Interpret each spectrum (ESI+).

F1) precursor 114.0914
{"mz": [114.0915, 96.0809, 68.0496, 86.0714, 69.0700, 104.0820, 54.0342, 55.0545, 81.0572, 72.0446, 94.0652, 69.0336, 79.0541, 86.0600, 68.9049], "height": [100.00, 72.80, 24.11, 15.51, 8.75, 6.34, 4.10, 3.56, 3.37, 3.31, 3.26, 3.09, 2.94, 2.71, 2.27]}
Ion C6H12NO+, likely [M+H]+ of C6H11NO; structure open. RT 550 s. Collision energy 53.
Assigned peaks: 54.0342: C3H4N+ | 55.0545: C4H7+ | 68.0496: C4H6N+ | 69.0336: C4H5O+ | 69.0700: C5H9+ | 72.0446: C3H6NO+ | 79.0541: C6H7+ | 96.0809: C6H10N+ | 114.0915: C6H12NO+ (precursor)
Ranked candidates for C6H11NO [M+H]+: 2-Acetylpyrrolidine, CC(=O)C1CCCN1 (13%) | 3-(ethylamino)-2-methylprop-2-enal, CCNC=C(C)C=O (10%) | 3-iminohexan-2-one, CCCC(=N)C(C)=O (6%) | 2-iminohexan-3-one, CCCC(=O)C(C)=N (3%) | 4-(ethylamino)but-3-en-2-one, CCNC=CC(C)=O (3%) | other (65%)

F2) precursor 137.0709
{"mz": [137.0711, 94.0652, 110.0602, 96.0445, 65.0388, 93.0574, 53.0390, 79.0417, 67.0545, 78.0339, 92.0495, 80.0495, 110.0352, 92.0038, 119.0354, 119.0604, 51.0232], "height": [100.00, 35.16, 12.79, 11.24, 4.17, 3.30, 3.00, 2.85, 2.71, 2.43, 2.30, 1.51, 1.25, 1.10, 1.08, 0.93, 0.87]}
Putatively 1-Methylnicotinamide (C7H9N2O, [M]+): C[n+]1cccc(C(N)=O)c1. Class: Organoheterocyclic compounds > Pyridines and derivatives. RT 553 s. Collision energy 53.
Assigned peaks: 51.0232: C4H3+ | 53.0390: C4H5+ | 65.0388: C5H5+ | 67.0545: C5H7+ | 78.0339: C5H4N+ | 80.0495: C5H6N+ | 92.0495: C6H6N+ | 94.0652: C6H8N+ | 96.0445: C5H6NO+ | 110.0602: C6H8NO+ | 119.0604: C7H7N2+ | 137.0711: C7H9N2O+ (precursor)

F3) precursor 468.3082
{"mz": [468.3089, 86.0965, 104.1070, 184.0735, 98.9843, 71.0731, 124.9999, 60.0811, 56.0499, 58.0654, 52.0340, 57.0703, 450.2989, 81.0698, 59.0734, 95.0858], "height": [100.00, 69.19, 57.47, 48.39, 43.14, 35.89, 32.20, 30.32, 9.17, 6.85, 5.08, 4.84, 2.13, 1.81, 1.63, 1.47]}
lysophosphatidylcholine; LPC 14:0; C22H46NO7P; [M+H]+. RT 550 s. Collision energy 53.
Assigned peaks: 56.0499: C3H6N+ | 57.0703: C4H9+ | 58.0654: C3H8N+ | 60.0811: C3H10N+ | 86.0965: C5H12N+ | 98.9843: H4O4P+ | 104.1070: C5H14NO+ | 124.9999: C2H6O4P+ | 184.0735: C5H15NO4P+ | 468.3089: C22H47NO7P+ (precursor)

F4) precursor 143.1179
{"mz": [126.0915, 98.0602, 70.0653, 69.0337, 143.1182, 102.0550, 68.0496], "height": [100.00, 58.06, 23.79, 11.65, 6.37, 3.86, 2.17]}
Ion formula C7H15N2O+; adduct and structure open. Likely class: Pyrrolidines. RT 550 s. Collision energy 53.
Assigned peaks: 69.0337: C4H5O+ | 70.0653: C4H8N+ | 98.0602: C5H8NO+ | 126.0915: C7H12NO+ | 143.1182: C7H15N2O+ (precursor)

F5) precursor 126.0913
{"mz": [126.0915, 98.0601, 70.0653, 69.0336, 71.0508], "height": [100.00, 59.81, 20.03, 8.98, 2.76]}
Ion formula C7H12NO+; adduct and structure open. RT 554 s. Collision energy 53.
Assigned peaks: 69.0336: C4H5O+ | 70.0653: C4H8N+ | 98.0601: C5H8NO+ | 126.0915: C7H12NO+ (precursor)
Ranked candidates: 1-(3-hydroxypropyl)pyrrolidin-2-one, O=C1CCCN1CCCO as [M+H-H2O]+ (34%) | 1-prop-2-enylpyrrolidin-2-one, C=CCN1CCCC1=O as [M+H]+ (3%) | other (63%)

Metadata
Organism or sample type: Mus musculus
Acquired on: Thermo Q Exactive Orbitrap
Dose: 3 µg per mouse
Treatment: intracerebroventricular leptin
Material: duodenum intestinal content
Time: 4 h after injection
Sample metadata: chromatography: HILIC; Merck SeQuant ZIC-HILIC (150 x 2.1 mm, 5 µm); treatment group: Leptin
Project: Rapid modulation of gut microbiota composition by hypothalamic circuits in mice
